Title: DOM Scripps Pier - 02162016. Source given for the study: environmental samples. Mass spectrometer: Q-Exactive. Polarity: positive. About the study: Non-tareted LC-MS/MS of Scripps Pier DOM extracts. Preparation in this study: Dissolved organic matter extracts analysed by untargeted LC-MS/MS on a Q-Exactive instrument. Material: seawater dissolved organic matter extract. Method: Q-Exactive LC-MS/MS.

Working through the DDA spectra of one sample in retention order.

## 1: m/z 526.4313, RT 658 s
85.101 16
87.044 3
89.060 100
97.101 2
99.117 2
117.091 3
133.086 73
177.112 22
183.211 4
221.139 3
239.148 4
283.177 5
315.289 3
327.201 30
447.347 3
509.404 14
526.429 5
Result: Likely formula C27H56O8 ([M+NH4]+, ion C27H60NO8+). Class: Organooxygen compounds.
Structure candidates for C27H56O8 [M+NH4]+, most likely first: CCCCCCCCCCCCCOCCOCCOCCOCCOCCOCCOCCO: 0.19; CCCCCCCCCCCC(C)OCCOCCOCCOCCOCCOCCOCCO (in silico): 0.10; other: 0.71
Peaks: 85.101 C6H13+; 283.177 C12H27O7+; 327.201 C14H31O8+; 509.404 C27H57O8+ (loss of NH3); 526.429 C27H60NO8+ (precursor)

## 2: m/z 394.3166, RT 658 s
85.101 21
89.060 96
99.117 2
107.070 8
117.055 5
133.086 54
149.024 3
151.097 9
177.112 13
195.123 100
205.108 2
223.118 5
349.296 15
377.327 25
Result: Likely formula C20H40O6 ([M+NH4]+, ion C20H44NO6+). Class: Carboxylic acids and derivatives.
Peaks: 85.101 C6H13+; 89.060 C4H9O2+; 107.070 C4H11O3+; 117.055 C5H9O3+; 133.086 C6H13O3+; 151.097 C6H15O4+; 177.112 C8H17O4+; 195.123 C8H19O5+; 223.118 C9H19O6+; 349.296 C19H41O5+ (loss of CH3NO)

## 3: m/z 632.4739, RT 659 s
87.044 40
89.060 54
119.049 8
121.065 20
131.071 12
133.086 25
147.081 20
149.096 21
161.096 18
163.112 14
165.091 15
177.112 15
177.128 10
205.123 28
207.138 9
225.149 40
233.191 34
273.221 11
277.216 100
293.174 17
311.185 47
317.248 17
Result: Likely formula C34H62O9 ([M+NH4]+, ion C34H66NO9+).
Peaks: 87.044 C4H7O2+; 119.049 C8H7O+; 121.065 C8H9O+; 131.071 C6H11O3+; 147.081 C10H11O+; 149.096 C10H13O+; 161.096 C11H13O+; 163.112 C11H15O+; 165.091 C10H13O2+; 177.128 C12H17O+; 205.123 C13H17O2+; 207.138 C13H19O2+; 225.149 C13H21O3+; 233.191 C16H25O+; 273.221 C19H29O+; 277.216 C18H29O2+; 293.174 C17H25O4+; 311.185 C17H27O5+; 317.248 C21H33O2+

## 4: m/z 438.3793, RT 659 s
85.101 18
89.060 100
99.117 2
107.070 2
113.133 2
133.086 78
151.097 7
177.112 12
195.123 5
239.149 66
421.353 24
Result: Likely formula C23H48O6 ([M+NH4]+, ion C23H52NO6+).
Structure candidates for C23H48O6 [M+NH4]+, most likely first: 2-[2-[2-[2-(2-tridecoxyethoxy)ethoxy]ethoxy]ethoxy]ethanol, CCCCCCCCCCCCCOCCOCCOCCOCCOCCO: 0.30; other: 0.70
Peaks: 85.101 C6H13+; 151.097 C6H15O4+; 195.123 C8H19O5+; 239.149 C10H23O6+; 421.353 C23H49O6+ (loss of NH3)

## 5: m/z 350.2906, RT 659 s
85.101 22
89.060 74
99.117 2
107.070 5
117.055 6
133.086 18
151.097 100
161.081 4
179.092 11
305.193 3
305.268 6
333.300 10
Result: Likely formula C18H36O5 ([M+NH4]+, ion C18H40NO5+). Class: Carboxylic acids and derivatives.
Structure candidates for C18H36O5 [M+NH4]+, most likely first: CCCCCCCCCCCOCCOCCOCC(=O)OC (in silico): 0.08; CCCCCCCCCCCOCCOCCOCCOC=O (in silico): 0.04; other: 0.88
Peaks: 85.101 C6H13+; 107.070 C4H11O3+; 117.055 C5H9O3+; 151.097 C6H15O4+; 179.092 C7H15O5+

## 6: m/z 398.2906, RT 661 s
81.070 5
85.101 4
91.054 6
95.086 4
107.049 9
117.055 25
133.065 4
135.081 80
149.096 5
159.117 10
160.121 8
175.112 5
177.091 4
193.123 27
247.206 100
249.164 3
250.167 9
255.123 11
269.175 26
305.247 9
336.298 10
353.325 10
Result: Likely formula C22H36O5 ([M+NH4]+, ion C22H40NO5+).
Peaks: 81.070 C6H9+; 91.054 C7H7+; 95.086 C7H11+; 107.049 C7H7O+; 117.055 C5H9O3+; 133.065 C9H9O+; 135.081 C9H11O+; 149.096 C10H13O+; 159.117 C12H15+; 175.112 C12H15O+; 193.123 C12H17O2+; 247.206 C17H27O+; 255.123 C13H19O5+; 269.175 C15H25O4+; 305.247 C20H33O2+ (loss of C2H7NO3)

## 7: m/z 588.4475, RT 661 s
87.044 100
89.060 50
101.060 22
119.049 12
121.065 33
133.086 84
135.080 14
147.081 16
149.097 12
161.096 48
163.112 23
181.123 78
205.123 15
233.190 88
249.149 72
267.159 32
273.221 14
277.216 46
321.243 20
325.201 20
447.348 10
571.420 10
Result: Likely formula C32H58O8 ([M+NH4]+, ion C32H62NO8+).
Structure candidates for C32H58O8 [M+NH4]+, most likely first: CCCCOCCOCCOCCOCCOCCOCCOCCOc1ccc(C(C)(C)CC(C)(C)C)cc1 (in silico): 0.06; CCCCCCCCc1ccc(OCCOCCOCCOCCOCCOCCOCCOCCCC)cc1: 0.04; CCCCCCCCCCCCc1ccc(OCCOCCOCCOCCOCCOCCOCCO)cc1: 0.04; other: 0.86
Peaks: 87.044 C4H7O2+; 101.060 C5H9O2+; 119.049 C8H7O+; 121.065 C8H9O+; 135.080 C9H11O+; 147.081 C10H11O+; 149.097 C10H13O+; 161.096 C11H13O+; 163.112 C11H15O+; 181.123 C11H17O2+; 205.123 C13H17O2+; 233.190 C16H25O+; 249.149 C15H21O3+; 267.159 C15H23O4+; 273.221 C19H29O+; 277.216 C18H29O2+; 321.243 C20H33O3+; 571.420 C32H59O8+ (loss of NH3)

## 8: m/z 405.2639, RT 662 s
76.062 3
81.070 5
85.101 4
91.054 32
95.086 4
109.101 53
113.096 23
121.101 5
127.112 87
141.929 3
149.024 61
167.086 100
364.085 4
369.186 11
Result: Likely formula C24H36O5 ([M+H]+, ion C24H37O5+).
Peaks: 81.070 C6H9+; 91.054 C7H7+; 109.101 C8H13+; 113.096 C7H13O+; 121.101 C9H13+; 127.112 C8H15O+; 149.024 C8H5O3+; 167.086 C13H11+
